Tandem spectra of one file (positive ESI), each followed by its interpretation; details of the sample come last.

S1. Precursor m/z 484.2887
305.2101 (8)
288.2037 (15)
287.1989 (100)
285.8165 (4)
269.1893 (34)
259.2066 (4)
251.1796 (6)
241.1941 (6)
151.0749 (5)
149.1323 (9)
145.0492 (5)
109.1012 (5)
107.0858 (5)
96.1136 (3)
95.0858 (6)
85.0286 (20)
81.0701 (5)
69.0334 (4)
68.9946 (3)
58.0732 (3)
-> Likely formula C25H38O8 ([M+NH4]+, ion C25H42NO8+). RT 8.4 min.
Peak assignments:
  m/z 305.2101 C19H29O3+
  m/z 287.1989 C19H27O2+
  m/z 259.2066 C18H27O+
  m/z 251.1796 C19H23+
  m/z 241.1941 C18H25+
  m/z 151.0749 C9H11O2+
  m/z 149.1323 C11H17+
  m/z 145.0492 C6H9O4+
  m/z 109.1012 C8H13+
  m/z 107.0858 C8H11+
  m/z 95.0858 C7H11+
  m/z 85.0286 C4H5O2+
  m/z 81.0701 C6H9+

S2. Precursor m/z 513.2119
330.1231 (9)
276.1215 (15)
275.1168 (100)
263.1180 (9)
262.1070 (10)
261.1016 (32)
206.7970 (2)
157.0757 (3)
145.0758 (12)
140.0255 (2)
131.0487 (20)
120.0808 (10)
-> Likely formula C29H28N4O5 ([M+H]+, ion C29H29N4O5+). Class: Carboxylic acids and derivatives. RT 8.4 min.
Peak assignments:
  m/z 330.1231 C20H16N3O2+
  m/z 275.1168 C18H15N2O+
  m/z 263.1180 C17H15N2O+
  m/z 261.1016 C17H13N2O+
  m/z 145.0758 C9H9N2+
  m/z 131.0487 C9H7O+
  m/z 120.0808 C8H10N+

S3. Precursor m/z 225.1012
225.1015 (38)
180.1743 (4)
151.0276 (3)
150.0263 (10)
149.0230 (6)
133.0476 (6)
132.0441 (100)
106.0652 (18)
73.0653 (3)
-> Composition C14H13N2O+; not identified further. RT 8.4 min.
Peak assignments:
  m/z 225.1015 C14H13N2O+ (precursor)
  m/z 132.0441 C8H6NO+ (loss of C6H7N)
  m/z 106.0652 C7H8N+

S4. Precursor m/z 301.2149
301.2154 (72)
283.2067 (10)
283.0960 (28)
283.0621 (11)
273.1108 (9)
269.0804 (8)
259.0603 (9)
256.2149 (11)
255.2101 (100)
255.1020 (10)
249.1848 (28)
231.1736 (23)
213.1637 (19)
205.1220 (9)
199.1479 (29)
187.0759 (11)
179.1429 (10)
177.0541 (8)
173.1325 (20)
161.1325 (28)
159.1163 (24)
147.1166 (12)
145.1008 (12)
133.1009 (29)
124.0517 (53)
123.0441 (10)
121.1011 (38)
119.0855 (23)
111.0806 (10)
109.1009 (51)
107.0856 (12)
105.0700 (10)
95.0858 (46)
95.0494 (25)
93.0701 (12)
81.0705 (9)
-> Composition C20H29O2+; not identified further. RT 8.4 min.
Peak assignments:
  m/z 301.2154 C20H29O2+ (precursor)
  m/z 283.2067 C20H27O+ (loss of H2O)
  m/z 255.2101 C19H27+ (loss of CH2O2)
  m/z 249.1848 C16H25O2+ (loss of C4H4)
  m/z 231.1736 C16H23O+ (loss of C4H6O)
  m/z 213.1637 C16H21+ (loss of C4H8O2)
  m/z 205.1220 C13H17O2+ (loss of C7H12)
  m/z 199.1479 C15H19+
  m/z 187.0759 C12H11O2+
  m/z 179.1429 C12H19O+
  m/z 173.1325 C13H17+
  m/z 161.1325 C12H17+
  m/z 159.1163 C12H15+
  m/z 147.1166 C11H15+
  m/z 145.1008 C11H13+
  m/z 133.1009 C10H13+
  m/z 124.0517 C7H8O2+•
  m/z 123.0441 C7H7O2+
  m/z 121.1011 C9H13+
  m/z 119.0855 C9H11+
  m/z 111.0806 C7H11O+
  m/z 109.1009 C8H13+
  m/z 107.0856 C8H11+
  m/z 105.0700 C8H9+
  m/z 95.0858 C7H11+
  m/z 95.0494 C6H7O+
  m/z 93.0701 C7H9+
  m/z 81.0705 C6H9+

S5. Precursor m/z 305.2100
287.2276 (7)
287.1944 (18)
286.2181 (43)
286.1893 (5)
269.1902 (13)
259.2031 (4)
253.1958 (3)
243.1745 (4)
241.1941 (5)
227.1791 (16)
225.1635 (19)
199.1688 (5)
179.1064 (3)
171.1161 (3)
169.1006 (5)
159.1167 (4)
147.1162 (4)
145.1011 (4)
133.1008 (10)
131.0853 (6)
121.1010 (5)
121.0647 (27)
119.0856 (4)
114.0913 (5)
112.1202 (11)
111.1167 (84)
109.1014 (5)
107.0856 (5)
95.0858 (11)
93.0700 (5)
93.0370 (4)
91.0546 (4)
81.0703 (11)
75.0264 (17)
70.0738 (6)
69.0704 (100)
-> Likely formula C19H28O3 ([M+H]+, ion C19H29O3+). RT 8.4 min.
Peak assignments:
  m/z 269.1902 C19H25O+ (loss of 2 H2O)
  m/z 241.1941 C18H25+ (loss of CH2O2 + H2O)
  m/z 227.1791 C17H23+ (loss of C2H6O3)
  m/z 225.1635 C17H21+ (loss of C2H8O3)
  m/z 199.1688 C12H23O2+
  m/z 147.1162 C11H15+
  m/z 145.1011 C11H13+
  m/z 133.1008 C10H13+
  m/z 131.0853 C10H11+
  m/z 121.1010 C9H13+
  m/z 121.0647 C8H9O+
  m/z 119.0856 C9H11+
  m/z 111.1167 C8H15+
  m/z 109.1014 C8H13+
  m/z 107.0856 C8H11+
  m/z 95.0858 C7H11+
  m/z 93.0700 C7H9+
  m/z 81.0703 C6H9+
  m/z 69.0704 C5H9+

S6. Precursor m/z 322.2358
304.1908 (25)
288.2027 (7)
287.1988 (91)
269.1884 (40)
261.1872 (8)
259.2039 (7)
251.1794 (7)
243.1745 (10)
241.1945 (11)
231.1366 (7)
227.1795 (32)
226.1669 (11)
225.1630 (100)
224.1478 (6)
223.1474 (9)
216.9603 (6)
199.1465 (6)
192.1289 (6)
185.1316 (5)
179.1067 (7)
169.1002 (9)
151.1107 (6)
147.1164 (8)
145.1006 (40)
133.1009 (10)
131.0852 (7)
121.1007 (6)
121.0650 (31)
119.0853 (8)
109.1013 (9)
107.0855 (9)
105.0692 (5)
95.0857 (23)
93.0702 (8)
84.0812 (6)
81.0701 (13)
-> Likely formula C19H28O3 ([M+NH4]+, ion C19H32NO3+). RT 8.4 min.
Peak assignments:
  m/z 287.1988 C19H27O2+ (loss of H2O + NH3)
  m/z 269.1884 C19H25O+ (loss of 2 H2O + NH3)
  m/z 259.2039 C18H27O+ (loss of CH5NO2)
  m/z 251.1794 C19H23+ (loss of H9NO3)
  m/z 243.1745 C17H23O+ (loss of C2H9NO2)
  m/z 241.1945 C18H25+ (loss of CH7NO3)
  m/z 227.1795 C17H23+ (loss of C2H9NO3)
  m/z 225.1630 C17H21+ (loss of C2H11NO3)
  m/z 223.1474 C17H19+ (loss of C2H13NO3)
  m/z 179.1067 C11H15O2+
  m/z 169.1002 C13H13+
  m/z 151.1107 C10H15O+
  m/z 147.1164 C11H15+
  m/z 145.1006 C11H13+
  m/z 133.1009 C10H13+
  m/z 131.0852 C10H11+
  m/z 121.1007 C9H13+
  m/z 121.0650 C8H9O+
  m/z 119.0853 C9H11+
  m/z 109.1013 C8H13+
  m/z 107.0855 C8H11+
  m/z 105.0692 C8H9+
  m/z 95.0857 C7H11+
  m/z 93.0702 C7H9+
  m/z 81.0701 C6H9+
Ranked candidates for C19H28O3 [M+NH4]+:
  3beta-Hydroxy-5alpha-androstane-7,17-dione, CC12CCC3C(C(=O)CC4CC(O)CCC43C)C1CCC2=O (8%)
  CC1(C)C2=C(CC1O)C1CCC3CC(=O)OCC3(C)C1CC2 (4%)
  CC12CCC3C(CC=C4CC(O)CCC43C)C1CCC(=O)O2 (4%)
  CC12CCC(O)CC1=CCC1C2CCC2(C)C(=O)CC(O)C12 (3%)
  none of these (81%)

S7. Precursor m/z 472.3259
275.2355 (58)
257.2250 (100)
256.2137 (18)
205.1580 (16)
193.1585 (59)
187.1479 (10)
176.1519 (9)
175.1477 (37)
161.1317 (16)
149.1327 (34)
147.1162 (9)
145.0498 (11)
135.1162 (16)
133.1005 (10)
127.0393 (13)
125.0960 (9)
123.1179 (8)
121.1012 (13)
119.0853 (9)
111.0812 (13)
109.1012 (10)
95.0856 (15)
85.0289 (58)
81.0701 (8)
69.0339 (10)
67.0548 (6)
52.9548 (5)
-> Likely formula C25H42O7 ([M+NH4]+, ion C25H46NO7+). RT 8.4 min.
Peak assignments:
  m/z 275.2355 C19H31O+
  m/z 257.2250 C19H29+
  m/z 205.1580 C14H21O+
  m/z 193.1585 C13H21O+
  m/z 187.1479 C14H19+
  m/z 175.1477 C13H19+
  m/z 161.1317 C12H17+
  m/z 149.1327 C11H17+
  m/z 147.1162 C11H15+
  m/z 145.0498 C6H9O4+
  m/z 135.1162 C10H15+
  m/z 133.1005 C10H13+
  m/z 127.0393 C6H7O3+
  m/z 125.0960 C8H13O+
  m/z 121.1012 C9H13+
  m/z 119.0853 C9H11+
  m/z 111.0812 C7H11O+
  m/z 109.1012 C8H13+
  m/z 95.0856 C7H11+
  m/z 85.0289 C4H5O2+
  m/z 81.0701 C6H9+
  m/z 69.0339 C4H5O+
  m/z 67.0548 C5H7+

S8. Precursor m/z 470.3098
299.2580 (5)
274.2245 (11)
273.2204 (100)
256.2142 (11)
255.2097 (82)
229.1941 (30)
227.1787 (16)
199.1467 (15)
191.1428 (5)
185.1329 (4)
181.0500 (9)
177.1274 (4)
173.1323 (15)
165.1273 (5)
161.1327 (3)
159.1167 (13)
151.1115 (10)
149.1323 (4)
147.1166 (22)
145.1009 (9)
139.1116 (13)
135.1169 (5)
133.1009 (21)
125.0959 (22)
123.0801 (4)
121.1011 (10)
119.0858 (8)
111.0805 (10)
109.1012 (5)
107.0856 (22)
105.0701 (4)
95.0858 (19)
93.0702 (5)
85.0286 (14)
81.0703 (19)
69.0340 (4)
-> Likely formula C25H40O7 ([M+NH4]+, ion C25H44NO7+). RT 8.6 min.
Peak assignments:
  m/z 299.2580 C18H35O3+
  m/z 273.2204 C19H29O+
  m/z 255.2097 C19H27+
  m/z 229.1941 C17H25+
  m/z 227.1787 C17H23+
  m/z 191.1428 C13H19O+
  m/z 185.1329 C14H17+
  m/z 181.0500 C9H9O4+
  m/z 173.1323 C13H17+
  m/z 165.1273 C11H17O+
  m/z 159.1167 C12H15+
  m/z 151.1115 C10H15O+
  m/z 149.1323 C11H17+
  m/z 147.1166 C11H15+
  m/z 145.1009 C11H13+
  m/z 139.1116 C9H15O+
  m/z 135.1169 C10H15+
  m/z 133.1009 C10H13+
  m/z 125.0959 C8H13O+
  m/z 121.1011 C9H13+
  m/z 119.0858 C9H11+
  m/z 111.0805 C7H11O+
  m/z 109.1012 C8H13+
  m/z 107.0856 C8H11+
  m/z 95.0858 C7H11+
  m/z 93.0702 C7H9+
  m/z 85.0286 C4H5O2+
  m/z 81.0703 C6H9+
  m/z 69.0340 C4H5O+

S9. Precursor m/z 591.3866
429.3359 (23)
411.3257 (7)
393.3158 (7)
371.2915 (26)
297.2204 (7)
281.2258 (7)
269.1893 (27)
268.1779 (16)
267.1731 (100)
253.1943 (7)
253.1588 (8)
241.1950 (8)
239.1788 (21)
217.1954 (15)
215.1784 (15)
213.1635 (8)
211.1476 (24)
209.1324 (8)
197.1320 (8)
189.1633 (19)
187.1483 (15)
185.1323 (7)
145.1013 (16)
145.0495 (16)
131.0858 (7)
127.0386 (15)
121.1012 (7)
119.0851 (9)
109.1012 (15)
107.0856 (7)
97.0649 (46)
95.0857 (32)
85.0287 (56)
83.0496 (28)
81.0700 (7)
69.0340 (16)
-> Composition C34H55O8+; not identified further. Class: Steroids and steroid derivatives. RT 8.6 min.
Peak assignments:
  m/z 429.3359 C28H45O3+
  m/z 411.3257 C28H43O2+
  m/z 393.3158 C28H41O+
  m/z 297.2204 C21H29O+
  m/z 281.2258 C21H29+
  m/z 269.1893 C19H25O+
  m/z 267.1731 C19H23O+
  m/z 253.1943 C19H25+
  m/z 253.1588 C18H21O+
  m/z 241.1950 C18H25+
  m/z 239.1788 C18H23+
  m/z 217.1954 C16H25+
  m/z 215.1784 C16H23+
  m/z 213.1635 C16H21+
  m/z 211.1476 C16H19+
  m/z 209.1324 C16H17+
  m/z 197.1320 C15H17+
  m/z 189.1633 C14H21+
  m/z 187.1483 C14H19+
  m/z 185.1323 C14H17+
  m/z 145.1013 C11H13+
  m/z 145.0495 C6H9O4+
  m/z 131.0858 C10H11+
  m/z 127.0386 C6H7O3+
  m/z 121.1012 C9H13+
  m/z 119.0851 C9H11+
  m/z 109.1012 C8H13+
  m/z 107.0856 C8H11+
  m/z 97.0649 C6H9O+
  m/z 95.0857 C7H11+
  m/z 85.0287 C4H5O2+
  m/z 83.0496 C5H7O+
  m/z 81.0700 C6H9+
  m/z 69.0340 C4H5O+

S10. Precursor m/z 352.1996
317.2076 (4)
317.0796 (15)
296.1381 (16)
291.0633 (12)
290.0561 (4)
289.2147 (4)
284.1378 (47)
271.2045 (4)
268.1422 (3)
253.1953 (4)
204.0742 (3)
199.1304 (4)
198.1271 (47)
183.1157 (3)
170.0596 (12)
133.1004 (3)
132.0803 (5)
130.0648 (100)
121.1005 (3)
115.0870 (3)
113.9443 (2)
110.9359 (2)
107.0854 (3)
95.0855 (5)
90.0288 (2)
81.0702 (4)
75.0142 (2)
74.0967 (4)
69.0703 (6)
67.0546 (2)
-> Formula C21H25N3O2, ion [M+H]+. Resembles Deoxybrevianamide E (C=CC(C)(C)c1[nH]c2ccccc2c1CC1NC(=O)C2CCCN2C1=O) but not peak for peak; possibly an isomer. Could also be Tryprostatin B (CC(C)=CCc1[nH]c2ccccc2c1CC1NC(=O)C2CCCN2C1=O). Belongs to Organic acids and derivatives > Carboxylic acids and derivatives. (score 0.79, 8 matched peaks). RT 8.6 min.
Peak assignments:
  m/z 296.1381 C17H18N3O2+ (loss of C4H8)
  m/z 284.1378 C16H18N3O2+ (loss of C5H8)
  m/z 198.1271 C14H16N+
  m/z 170.0596 C11H8NO+
  m/z 132.0803 C9H10N+
  m/z 130.0648 C9H8N+
  m/z 115.0870 C5H11N2O+
  m/z 69.0703 C5H9+

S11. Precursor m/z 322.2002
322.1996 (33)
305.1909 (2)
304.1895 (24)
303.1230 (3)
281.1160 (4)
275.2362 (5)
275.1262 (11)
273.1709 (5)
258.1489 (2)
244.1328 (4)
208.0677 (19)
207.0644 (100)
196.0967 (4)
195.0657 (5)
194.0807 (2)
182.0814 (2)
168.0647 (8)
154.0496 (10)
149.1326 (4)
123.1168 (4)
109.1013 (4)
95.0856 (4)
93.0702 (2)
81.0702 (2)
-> Likely formula C18H27NO4 ([M+H]+, ion C18H28NO4+). RT 8.6 min.
Peak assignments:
  m/z 322.1996 C18H28NO4+ (precursor)
  m/z 304.1895 C18H26NO3+ (loss of H2O)
  m/z 244.1328 C15H18NO2+ (loss of C3H10O2)
  m/z 207.0644 C11H11O4+
  m/z 196.0967 C10H14NO3+
  m/z 195.0657 C10H11O4+
  m/z 168.0647 C8H10NO3+
  m/z 154.0496 C7H8NO3+
  m/z 109.1013 C8H13+
Ranked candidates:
  CCC1Oc2ccn(OC)c(=O)c2C2C(C)CC(C)C(O)C12C as [M+H]+ (21%)
  CCCCC(C)=CCc1c(O)c2c(c(C)c1OC)COC2=O as [M+NH4]+ (6%)
  none of these (73%)

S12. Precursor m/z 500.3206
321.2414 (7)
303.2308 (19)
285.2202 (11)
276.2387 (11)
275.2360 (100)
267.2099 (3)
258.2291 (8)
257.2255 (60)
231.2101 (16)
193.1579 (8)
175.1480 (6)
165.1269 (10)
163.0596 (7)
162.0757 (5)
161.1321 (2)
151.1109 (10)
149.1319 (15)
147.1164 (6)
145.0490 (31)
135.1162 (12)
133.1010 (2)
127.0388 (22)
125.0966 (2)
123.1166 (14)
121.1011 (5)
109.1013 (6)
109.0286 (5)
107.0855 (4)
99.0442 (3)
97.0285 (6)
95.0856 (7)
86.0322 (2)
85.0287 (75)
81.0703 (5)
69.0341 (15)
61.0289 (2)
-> Likely formula C26H42O8 ([M+NH4]+, ion C26H46NO8+). Class: Prenol lipids. RT 8.6 min.
Peak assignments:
  m/z 321.2414 C20H33O3+
  m/z 303.2308 C20H31O2+
  m/z 275.2360 C19H31O+
  m/z 257.2255 C19H29+
  m/z 231.2101 C17H27+
  m/z 193.1579 C13H21O+
  m/z 175.1480 C13H19+
  m/z 165.1269 C11H17O+
  m/z 163.0596 C6H11O5+
  m/z 162.0757 C6H12NO4+
  m/z 151.1109 C10H15O+
  m/z 149.1319 C11H17+
  m/z 147.1164 C11H15+
  m/z 145.0490 C6H9O4+
  m/z 135.1162 C10H15+
  m/z 127.0388 C6H7O3+
  m/z 123.1166 C9H15+
  m/z 121.1011 C9H13+
  m/z 109.1013 C8H13+
  m/z 109.0286 C6H5O2+
  m/z 107.0855 C8H11+
  m/z 97.0285 C5H5O2+
  m/z 95.0856 C7H11+
  m/z 85.0287 C4H5O2+
  m/z 81.0703 C6H9+
  m/z 69.0341 C4H5O+

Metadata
Organisms in the study include: Bacteria, Fungi
Instrument: Q Exactive Plus
This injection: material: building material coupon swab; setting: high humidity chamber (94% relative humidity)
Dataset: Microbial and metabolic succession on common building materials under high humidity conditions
